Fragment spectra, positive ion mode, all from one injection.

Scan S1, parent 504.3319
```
74.0971 [198]
135.0807 [102] C9H11O+
173.0959 [181] C12H13O+
191.1066 [1000] C12H15O2+
209.0547 [59]
312.8096 [67]
```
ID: C29H46NO6+; most likely C29H42O6 as [M+NH4]+. No structure assigned. Class: Benzene and substituted derivatives. Estimated probability 0.95. Retention 484 s.

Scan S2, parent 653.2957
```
465.2289 [78]
480.2524 [121]
503.2429 [88]
535.2706 [355]
561.2494 [78] C34H33N4O4+ (loss of C3H8O3)
579.2600 [952] C34H35N4O5+ (loss of C3H6O2)
593.2748 [62] C35H37N4O5+ (loss of C2H4O2)
594.2831 [333]
621.2704 [349] C36H37N4O6+ (loss of CH4O)
653.2971 [1000] precursor
```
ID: C37H41N4O7+; most likely C37H40N4O7 as [M+H]+. No structure assigned. Class: Tetrapyrroles and derivatives. Estimated probability 0.95. Retention 492 s.
Candidates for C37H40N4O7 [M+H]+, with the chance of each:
  30% C=Cc1c(C)c2cc3nc(c4c5nc(cc6[nH]c(cc1[nH]2)c(C)c6CC)C(C)=C5C(=O)OC4(OC)C(=O)OC)C(CCC(=O)OC)C3C
  24% C=Cc1c2[nH]c(c1C)C=C1N=C(C(=C(O)C(=O)OC)C3=NC(=CC4=NC(=C2)C(C)=C4CC)C(C)=C3C(=O)OC)C(CCC(=O)OC)C1C
  3% CCC1=C(C=O)c2cc3[nH]c(cc4nc(c5c6[nH]c(cc1n2)c(C)c6C(=O)C5(OC)C(=O)OC)C(CCC(=O)OC)C4C)c(C)c3CC (in silico)
  43% none of these

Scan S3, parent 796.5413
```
57.0707 [327] C4H9+
87.0446 [272] C4H7O2+
89.0602 [1000] C4H9O2+
131.0703 [150] C6H11O3+
133.0860 [876] C6H13O3+
175.0965 [105] C8H15O4+
177.1122 [326] C8H17O4+
184.0732 [140] C9H12O4+•
233.1899 [286] C16H25O+
277.2162 [486] C18H29O2+
```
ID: C40H78NO14+; most likely C40H74O14 as [M+NH4]+. No structure assigned. Class: Benzene and substituted derivatives. Estimated probability 0.98. Retention 486 s.
Candidates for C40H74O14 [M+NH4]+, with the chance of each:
  48% Triton X-100.13, CC(C)(C)CC(C)(C)c1ccc(OCCOCCOCCOCCOCCOCCOCCOCCOCCOCCOCCOCCOCCO)cc1
  15% CCCCCCCCc1ccc(OCCOCCOCCOCCOCCOCCOCCOCCOCCOCCOCCOCCOCCO)cc1
  37% none of these

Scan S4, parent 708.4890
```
57.0707 [370] C4H9+
87.0446 [225] C4H7O2+
89.0602 [1000] C4H9O2+
133.0860 [913] C6H13O3+
177.1123 [305] C8H17O4+
233.1898 [291] C16H25O+
277.2162 [552] C18H29O2+
495.2657 [220]
551.3281 [181]
607.3906 [176]
```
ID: Composition C36H70NO12+; not identified further. Estimated probability 0.99. Retention 489 s.

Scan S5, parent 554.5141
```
60.0452 [130] C2H6NO+
95.0860 [52] C7H11+
121.1014 [95] C9H13+
135.1169 [68] C10H15+
264.2685 [136] C18H34N+
272.2583 [137] C16H34NO2+
282.2791 [253] C18H36NO+
518.4935 [70] C34H64NO2+ (loss of 2 H2O)
536.5037 [1000] C34H66NO3+ (loss of H2O)
554.5135 [54] precursor
```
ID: Composition C34H68NO4+; not identified further. Class: Sphingolipids. Estimated probability 1.00. Retention 494 s.

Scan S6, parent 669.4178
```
163.0727 [58] C8H12NaO2+
177.0883 [1000] C9H14NaO2+
193.1197 [196] C10H18NaO2+
265.1771 [48] C14H26NaO3+
333.2034 [45] C18H30NaO4+
335.2194 [78] C18H32NaO4+
337.2343 [282] C18H34NaO4+
363.1411 [191]
523.2878 [52] C26H44NaO9+
669.4227 [523] precursor
```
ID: C34H62NaO11+; most likely C34H62O11 as [M+Na]+. No structure assigned. Another ion of the same compound would help confirm this. Estimated probability 0.93. Retention 490 s.

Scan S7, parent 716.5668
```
60.0451 [68] C2H6NO+
121.1013 [43] C9H13+
135.1168 [35]
247.2419 [36]
264.2685 [76] C18H34N+
272.2583 [103] C16H34NO2+
282.2789 [153] C18H36NO+
518.4937 [54] C34H64NO2+
536.5036 [1000] C34H66NO3+
554.5143 [175] C34H68NO4+
```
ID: Composition C40H78NO9+; not identified further. Class: Sphingolipids. Estimated probability 0.99. Retention 500 s.

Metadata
Organism or sample type: Rosa carolina
Acquired on: Orbitrap Fusion
Sample: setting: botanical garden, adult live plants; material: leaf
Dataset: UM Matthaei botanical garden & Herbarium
